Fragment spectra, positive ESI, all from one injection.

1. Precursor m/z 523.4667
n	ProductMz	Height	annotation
1	95.085	53	C7H11+
2	97.101	18	C7H13+
3	109.100	43	C8H13+
4	111.116	11	C8H15+
5	123.116	24	C9H15+
6	125.131	2
7	137.131	12	C10H17+
8	151.148	4	C11H19+
9	193.194	3	C14H25+
10	211.204	18	C14H27O+
11	221.224	3	C16H29+
12	239.235	13	C16H31O+
13	523.468	100	C33H63O4+ precursor
Interpretation: Ion formula C33H63O4+; adduct and structure open. Class: Glycerolipids. Retention 4008 s.

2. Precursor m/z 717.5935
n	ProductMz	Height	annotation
1	95.085	4	C7H11+
2	109.101	3	C8H13+
3	123.116	2	C9H15+
4	183.173	3	C12H23O+
5	211.204	3	C14H27O+
6	439.375	11
7	461.356	8	C27H50NaO4+
8	467.406	17
9	489.388	12	C29H54NaO4+
10	495.437	22
11	517.419	15	C31H58NaO4+
12	523.469	5
13	545.451	3	C33H62NaO4+
14	717.595	100	C43H82NaO6+ precursor
Interpretation: Likely formula C43H82O6 ([M+Na]+, ion C43H82NaO6+). Retention 4008 s.

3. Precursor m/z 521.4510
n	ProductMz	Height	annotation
1	95.085	22	C7H11+
2	97.101	8	C7H13+
3	109.101	20	C8H13+
4	111.116	4	C8H15+
5	121.100	8	C9H13+
6	123.116	7	C9H15+
7	135.116	8	C10H15+
8	149.131	4	C11H17+
9	165.162	3	C12H21+
10	183.173	13	C12H23O+
11	237.220	3	C16H29O+
12	247.240	4	C18H31+
13	265.251	11	C18H33O+
14	521.452	100	C33H61O4+ precursor
Interpretation: Ion formula C33H61O4+; adduct and structure open. Retention 4009 s.

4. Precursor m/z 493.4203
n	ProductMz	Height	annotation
1	95.085	23	C7H11+
2	97.101	7	C7H13+
3	109.101	13	C8H13+
4	111.116	4	C8H15+
5	121.100	8	C9H13+
6	123.116	6	C9H15+
7	135.116	9	C10H15+
8	137.132	5	C10H17+
9	149.131	4	C11H17+
10	155.142	11	C10H19O+
11	183.173	8	C12H23O+
12	237.220	6	C16H29O+
13	265.251	6	C18H33O+
14	493.422	100	C31H57O4+ precursor
Interpretation: Likely formula C31H58O5 ([M+H-H2O]+, ion C31H57O4+). Retention 4013 s.

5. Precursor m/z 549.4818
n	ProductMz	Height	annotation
1	93.069	14	C7H9+
2	95.085	100	C7H11+
3	97.101	41	C7H13+
4	107.085	11	C8H11+
5	109.100	70	C8H13+
6	111.116	23	C8H15+
7	121.100	41	C9H13+
8	123.116	35	C9H15+
9	135.116	41	C10H15+
10	137.131	16	C10H17+
11	149.131	17	C11H17+
12	211.204	17	C14H27O+
13	265.251	15	C18H33O+
14	549.484	75	C35H65O4+ precursor
Interpretation: Likely formula C35H66O5 ([M+H-H2O]+, ion C35H65O4+). Retention 4016 s.

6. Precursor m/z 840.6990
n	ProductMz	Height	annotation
1	93.069	34	C7H9+
2	95.085	100	C7H11+
3	109.101	70	C8H13+
4	119.085	32	C9H11+
5	121.100	58	C9H13+
6	133.100	39	C10H13+
7	135.116	37	C10H15+
8	161.132	34	C12H17+
9	184.072	37
10	517.423	35	C33H57O4+
11	519.438	98	C33H59O4+
12	543.438	72	C35H59O4+
13	545.453	66	C35H61O4+
14	623.499	79	C41H67O4+
Interpretation: Level 3: TG 50:6 | C53H90O6 | [M+NH4]+. Retention 4019 s.

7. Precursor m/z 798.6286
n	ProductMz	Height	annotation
1	95.085	10	C7H11+
2	109.101	10	C8H13+
3	123.116	5	C9H15+
4	184.072	45	C5H15NO4P+
5	196.072	10	C6H15NO4P+
6	197.079	78	C10H13O4+
7	198.083	43
8	199.084	13
9	201.162	6	C15H21+
10	313.250	33	C22H33O+
11	314.254	23
12	467.405	6	C29H55O4+
13	468.412	6
14	798.635	100	C46H89NO7P+ precursor
Interpretation: Level 3: PC O-38:3 | C46H88NO7P | [M+H]+. Retention 4021 s.

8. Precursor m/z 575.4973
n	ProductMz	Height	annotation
1	93.069	16	C7H9+
2	95.085	100	C7H11+
3	97.101	21	C7H13+
4	107.085	13	C8H11+
5	109.101	70	C8H13+
6	121.100	21	C9H13+
7	123.116	42	C9H15+
8	133.100	11	C10H13+
9	135.116	16	C10H15+
10	137.132	17	C10H17+
11	149.131	10	C11H17+
12	239.235	12	C16H31O+
13	263.235	28	C18H31O+
14	575.499	83	C37H67O4+ precursor
Interpretation: Likely formula C37H68O5 ([M+H-H2O]+, ion C37H67O4+). Class: Glycerolipids. Retention 4030 s.

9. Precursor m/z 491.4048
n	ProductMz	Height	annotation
1	93.069	17	C7H9+
2	95.085	100	C7H11+
3	107.085	15	C8H11+
4	109.101	35	C8H13+
5	121.101	16	C9H13+
6	123.116	19	C9H15+
7	133.101	11	C10H13+
8	135.116	12	C10H15+
9	137.132	21	C10H17+
10	147.116	10	C11H15+
11	155.142	26	C10H19O+
12	161.132	9	C12H17+
13	263.235	13	C18H31O+
14	491.407	14	C31H55O4+ precursor
Interpretation: Likely formula C31H56O5 ([M+H-H2O]+, ion C31H55O4+). Retention 4031 s.

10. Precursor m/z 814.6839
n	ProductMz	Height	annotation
1	95.085	29	C7H11+
2	109.101	20	C8H13+
3	117.069	12	C9H9+
4	119.085	12	C9H11+
5	131.085	17	C10H11+
6	145.100	11	C11H13+
7	184.072	100
8	201.162	20	C15H21+
9	257.209	16	C15H29O3+
10	285.238	11
11	313.272	19	C19H37O3+
12	495.437	82	C31H59O4+
13	541.421	12	C35H57O4+
14	597.483	11	C39H65O4+
Interpretation: triacylglycerol; TG 48:5; C51H88O6; [M+NH4]+. Retention 4038 s.

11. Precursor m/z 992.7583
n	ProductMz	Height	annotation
1	91.054	100	C7H7+
2	93.069	90	C7H9+
3	95.085	69	C7H11+
4	105.069	68	C8H9+
5	107.085	60	C8H11+
6	117.069	73	C9H9+
7	119.085	80	C9H11+
8	121.100	61	C9H13+
9	131.085	99	C10H11+
10	133.100	59	C10H13+
11	143.084	37	C11H11+
12	145.100	73	C11H13+
13	159.116	57	C12H15+
14	647.498	71	C43H67O4+
Interpretation: triacylglycerol; TG 62:14; C65H98O6; [M+NH4]+. Retention 4042 s.

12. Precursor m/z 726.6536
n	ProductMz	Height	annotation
1	95.085	40	C7H11+
2	97.101	10	C7H13+
3	109.100	27	C8H13+
4	123.116	15	C9H15+
5	183.173	18	C12H23O+
6	211.204	15	C14H27O+
7	225.219	12	C15H29O+
8	439.376	17	C27H51O4+
9	453.390	22	C28H53O4+
10	467.406	73	C29H55O4+
11	481.422	76	C30H57O4+
12	495.437	13	C31H59O4+
13	509.453	100	C32H61O4+
14	537.484	16	C34H65O4+
Interpretation: [M+NH4]+ of TG 41:0, C44H84O6 (rule-based lipid annotation). Retention 4043 s.

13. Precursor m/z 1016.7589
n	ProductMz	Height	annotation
1	91.054	100	C7H7+
2	93.069	51	C7H9+
3	95.085	29	C7H11+
4	105.069	65	C8H9+
5	107.085	28	C8H11+
6	117.069	51	C9H9+
7	119.085	60	C9H11+
8	121.100	24	C9H13+
9	129.069	31	C10H9+
10	131.085	65	C10H11+
11	133.100	48	C10H13+
12	143.085	25	C11H11+
13	145.100	36	C11H13+
14	147.116	22	C11H15+
Interpretation: Likely formula C67H98O6 ([M+NH4]+, ion C67H102NO6+). Retention 4045 s.

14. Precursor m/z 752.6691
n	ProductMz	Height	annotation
1	95.085	55	C7H11+
2	97.101	19	C7H13+
3	109.101	42	C8H13+
4	123.116	19	C9H15+
5	135.116	19	C10H15+
6	183.173	23	C12H23O+
7	453.391	30	C28H53O4+
8	467.406	79	C29H55O4+
9	479.406	37	C30H55O4+
10	481.423	18	C30H57O4+
11	493.422	37	C31H57O4+
12	507.437	75	C32H59O4+
13	535.469	100	C34H63O4+
14	563.500	44	C36H67O4+
Interpretation: Level 3: TG 43:1 | C46H86O6 | [M+NH4]+. Only the total of carbons and double bonds is known. Retention 4052 s.

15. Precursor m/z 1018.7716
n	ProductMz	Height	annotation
1	91.054	100	C7H7+
2	93.069	49	C7H9+
3	95.085	33	C7H11+
4	105.069	60	C8H9+
5	107.085	27	C8H11+
6	117.069	50	C9H9+
7	119.085	56	C9H11+
8	121.100	21	C9H13+
9	129.069	34	C10H9+
10	131.085	65	C10H11+
11	133.100	36	C10H13+
12	143.085	24	C11H11+
13	145.100	42	C11H13+
14	159.115	25	C12H15+
Interpretation: Likely formula C67H100O6 ([M+NH4]+, ion C67H104NO6+). Class: Glycerolipids. Retention 4055 s.

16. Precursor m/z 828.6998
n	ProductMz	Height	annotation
1	91.054	9	C7H7+
2	95.085	25	C7H11+
3	109.101	18	C8H13+
4	119.085	9	C9H11+
5	131.085	13	C10H11+
6	145.100	9	C11H13+
7	159.116	8	C12H15+
8	184.072	100
9	201.162	12	C15H21+
10	257.209	11	C15H29O3+
11	313.272	9	C19H37O3+
12	495.437	43	C31H59O4+
13	555.436	14	C36H59O4+
14	611.498	20	C40H67O4+
Interpretation: triacylglycerol; TG 49:5; C52H90O6; [M+NH4]+. Only the total of carbons and double bonds is known. Retention 4057 s.

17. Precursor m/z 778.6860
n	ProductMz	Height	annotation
1	93.069	15	C7H9+
2	95.085	100	C7H11+
3	97.101	23	C7H13+
4	109.101	63	C8H13+
5	121.100	29	C9H13+
6	123.116	33	C9H15+
7	135.116	26	C10H15+
8	137.131	15	C10H17+
9	183.173	13	C12H23O+
10	184.072	19
11	481.421	26	C30H57O4+
12	493.422	14	C31H57O4+
13	519.437	14	C33H59O4+
14	561.484	24	C36H65O4+
Interpretation: [M+NH4]+ of TG 45:2, C48H88O6 (rule-based lipid annotation). Retention 4058 s.

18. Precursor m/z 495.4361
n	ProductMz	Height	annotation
1	95.085	100	C7H11+
2	97.101	20	C7H13+
3	109.101	74	C8H13+
4	111.116	6	C8H15+
5	123.116	27	C9H15+
6	137.131	8	C10H17+
7	151.147	4
8	165.163	8	C12H21+
9	183.173	28	C12H23O+
10	211.204	5	C14H27O+
11	239.235	12	C16H31O+
12	495.437	72	C31H59O4+ precursor
Interpretation: Ion formula C31H59O4+; adduct and structure open. Class: Glycerolipids. Retention 4062 s.

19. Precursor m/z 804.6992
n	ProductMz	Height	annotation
1	491.394	6
2	505.449	10
3	507.456	62
4	519.429	75
5	521.437	10
6	533.464	5
7	547.490	4	C32H67O6+
8	549.548	4
9	559.485	7
10	587.498	100	C38H67O4+
11	601.527	6
12	615.535	13
13	769.658	10
14	787.703	67	C50H93NO5+•
Interpretation: Ion formula C50H94NO6+; adduct and structure open. Retention 4067 s.

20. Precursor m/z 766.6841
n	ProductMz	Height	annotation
1	95.085	25	C7H11+
2	97.101	9	C7H13+
3	109.101	23	C8H13+
4	111.116	7	C8H15+
5	123.116	10	C9H15+
6	135.116	7	C10H15+
7	183.173	13	C12H23O+
8	211.204	14	C14H27O+
9	265.251	13	C18H33O+
10	467.406	71	C29H55O4+
11	493.422	17	C31H57O4+
12	495.437	26	C31H59O4+
13	521.453	100	C33H61O4+
14	549.484	86	C35H65O4+
Interpretation: [M+NH4]+ of TG 44:1, C47H88O6 (rule-based lipid annotation). Retention 4074 s.

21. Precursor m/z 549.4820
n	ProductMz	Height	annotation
1	93.069	18	C7H9+
2	95.085	100	C7H11+
3	97.101	35	C7H13+
4	107.085	16	C8H11+
5	109.101	59	C8H13+
6	111.116	16	C8H15+
7	121.100	34	C9H13+
8	123.116	25	C9H15+
9	135.116	34	C10H15+
10	137.132	9	C10H17+
11	149.131	13	C11H17+
12	211.204	6	C14H27O+
13	265.251	6	C18H33O+
14	549.484	11	C35H65O4+ precursor
Interpretation: Likely formula C35H66O5 ([M+H-H2O]+, ion C35H65O4+). Class: Glycerolipids. Retention 4080 s.

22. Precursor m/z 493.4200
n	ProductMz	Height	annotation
1	93.069	11	C7H9+
2	95.085	100	C7H11+
3	97.101	27	C7H13+
4	107.085	11	C8H11+
5	109.101	45	C8H13+
6	111.116	12	C8H15+
7	121.100	35	C9H13+
8	123.116	20	C9H15+
9	135.116	32	C10H15+
10	137.132	18	C10H17+
11	149.131	14	C11H17+
12	155.142	30	C10H19O+
13	183.173	13	C12H23O+
14	493.422	73	C31H57O4+ precursor
Interpretation: Likely formula C31H58O5 ([M+H-H2O]+, ion C31H57O4+). Retention 4085 s.

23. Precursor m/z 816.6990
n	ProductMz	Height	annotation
1	95.085	11	C7H11+
2	105.069	6	C8H9+
3	109.101	9	C8H13+
4	119.085	8	C9H11+
5	133.100	8	C10H13+
6	184.072	100
7	185.076	10
8	203.178	17	C15H23+
9	257.209	11	C15H29O3+
10	269.224	8	C20H29+
11	287.235	6	C20H31O+
12	313.272	11	C19H37O3+
13	495.437	43	C31H59O4+
14	599.498	6	C39H67O4+
Interpretation: triacylglycerol; TG 48:4; C51H90O6; [M+NH4]+. Retention 4089 s.

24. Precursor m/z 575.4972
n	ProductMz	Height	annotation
1	93.069	18	C7H9+
2	95.085	100	C7H11+
3	97.101	22	C7H13+
4	107.085	15	C8H11+
5	109.100	69	C8H13+
6	121.100	21	C9H13+
7	123.116	39	C9H15+
8	133.100	12	C10H13+
9	135.116	15	C10H15+
10	137.131	19	C10H17+
11	149.131	13	C11H17+
12	161.131	11	C12H17+
13	263.235	23	C18H31O+
14	575.499	61	C37H67O4+ precursor
Interpretation: Likely formula C37H68O5 ([M+H-H2O]+, ion C37H67O4+). Class: Glycerolipids. Retention 4094 s.

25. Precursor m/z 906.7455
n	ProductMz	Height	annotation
1	91.054	21	C7H7+
2	93.069	19	C7H9+
3	95.085	51	C7H11+
4	105.069	16	C8H9+
5	107.085	16	C8H11+
6	109.101	31	C8H13+
7	119.085	21	C9H11+
8	121.100	23	C9H13+
9	123.116	21	C9H15+
10	131.085	20	C10H11+
11	133.100	18	C10H13+
12	561.483	100	C36H65O4+
13	609.483	24	C40H65O4+
14	647.497	21	C43H67O4+
Interpretation: Lipid: TG 55:8 (C58H96O6, [M+NH4]+). Only the total of carbons and double bonds is known. Retention 4111 s.

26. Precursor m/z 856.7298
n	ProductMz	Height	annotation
1	91.054	31	C7H7+
2	95.085	65	C7H11+
3	109.101	41	C8H13+
4	119.085	28	C9H11+
5	123.116	29	C9H15+
6	131.085	36	C10H11+
7	159.116	30	C12H15+
8	184.072	100
9	201.162	35	C15H21+
10	285.240	30	C17H33O3+
11	509.453	44	C32H61O4+
12	523.468	95	C33H63O4+
13	583.469	42	C38H63O4+
14	611.498	42	C40H67O4+
Interpretation: triacylglycerol; TG 51:5; C54H94O6; [M+NH4]+. Sum composition; the individual chains are not resolved. Retention 4116 s.

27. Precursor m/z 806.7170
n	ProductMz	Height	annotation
1	95.085	51	C7H11+
2	97.101	20	C7H13+
3	109.101	39	C8H13+
4	123.116	20	C9H15+
5	135.116	18	C10H15+
6	184.072	53
7	507.437	67	C32H59O4+
8	509.453	71	C32H61O4+
9	519.437	48	C33H59O4+
10	521.452	78	C33H61O4+
11	535.469	27	C34H63O4+
12	547.468	28	C35H63O4+
13	561.483	45	C36H65O4+
14	589.515	100	C38H69O4+
Interpretation: triacylglycerol; TG 47:2; C50H92O6; [M+NH4]+. Retention 4117 s.

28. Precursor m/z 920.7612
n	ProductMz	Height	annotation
1	91.054	57	C7H7+
2	93.069	58	C7H9+
3	95.085	100	C7H11+
4	105.069	54	C8H9+
5	107.085	52	C8H11+
6	109.100	61	C8H13+
7	119.085	59	C9H11+
8	121.100	78	C9H13+
9	131.085	63	C10H11+
10	133.100	66	C10H13+
11	337.271	72	C21H37O3+
12	573.483	63	C37H65O4+
13	599.498	94	C39H67O4+
14	623.498	55	C41H67O4+
Interpretation: [M+NH4]+ of TG 56:8, C59H98O6 (rule-based lipid annotation). Retention 4118 s.

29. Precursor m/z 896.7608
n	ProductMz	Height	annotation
1	547.485	4	C39H63O+
2	549.564	3
3	550.584	4
4	551.541	3
5	573.522	4	C38H69O3+
6	575.593	5
7	597.512	17
8	599.510	28
9	601.542	25	C39H71NO3+•
10	623.491	6
11	625.502	5
12	651.647	7
13	861.743	7
14	879.739	100	C57H99O6+ (loss of NH3)
Interpretation: Ion formula C57H102NO6+; adduct and structure open. Retention 4138 s.

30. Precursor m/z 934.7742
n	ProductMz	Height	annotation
1	91.054	37	C7H7+
2	93.069	41	C7H9+
3	95.085	78	C7H11+
4	107.085	32	C8H11+
5	109.100	50	C8H13+
6	119.085	37	C9H11+
7	121.100	56	C9H13+
8	131.085	50	C10H11+
9	133.100	36	C10H13+
10	135.116	41	C10H15+
11	145.100	33	C11H13+
12	201.162	38	C15H21+
13	601.515	100	C39H69O4+
14	637.515	44	C42H69O4+
Interpretation: triacylglycerol; TG 57:8; C60H100O6; [M+NH4]+. Retention 4139 s.

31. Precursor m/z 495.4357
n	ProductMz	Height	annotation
1	95.085	63	C7H11+
2	97.101	13	C7H13+
3	109.101	48	C8H13+
4	111.116	7	C8H15+
5	123.116	22	C9H15+
6	137.132	7	C10H17+
7	151.147	3	C11H19+
8	165.163	5	C12H21+
9	183.173	21	C12H23O+
10	211.204	13	C14H27O+
11	239.235	10	C16H31O+
12	495.437	100	C31H59O4+ precursor
Interpretation: Ion formula C31H59O4+; adduct and structure open. Retention 4140 s.

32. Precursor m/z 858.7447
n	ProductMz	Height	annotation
1	95.085	32	C7H11+
2	109.100	25	C8H13+
3	121.100	13	C9H13+
4	123.116	15	C9H15+
5	135.116	12	C10H15+
6	149.131	9	C11H17+
7	184.072	12
8	263.235	16	C18H31O+
9	561.483	100	C36H65O4+
10	573.485	13	C37H65O4+
11	575.499	11	C37H67O4+
12	585.484	15	C38H65O4+
13	599.498	40	C39H67O4+
14	613.517	9	C40H69O4+
Interpretation: Lipid: TG 51:4 (C54H96O6, [M+NH4]+). Retention 4141 s.

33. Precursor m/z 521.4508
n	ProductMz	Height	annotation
1	93.069	12	C7H9+
2	95.085	100	C7H11+
3	97.101	33	C7H13+
4	107.085	12	C8H11+
5	109.101	74	C8H13+
6	111.116	12	C8H15+
7	121.100	35	C9H13+
8	123.116	26	C9H15+
9	135.116	31	C10H15+
10	149.131	15	C11H17+
11	183.173	22	C12H23O+
12	247.240	9	C18H31+
13	265.251	11	C18H33O+
14	521.452	39	C33H61O4+ precursor
Interpretation: Ion formula C33H61O4+; adduct and structure open. Retention 4144 s.

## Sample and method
Organism or sample type: Mus musculus
Preparation in this study: Modified Folch chloroform-methanol-water extraction; lipid layer in methanol; nanoUPLC HSS T3 column, 90 min gradient; Velos Orbitrap, HCD and CID, positive mode.
Material: lung
Strain: C57BL/6J
Method: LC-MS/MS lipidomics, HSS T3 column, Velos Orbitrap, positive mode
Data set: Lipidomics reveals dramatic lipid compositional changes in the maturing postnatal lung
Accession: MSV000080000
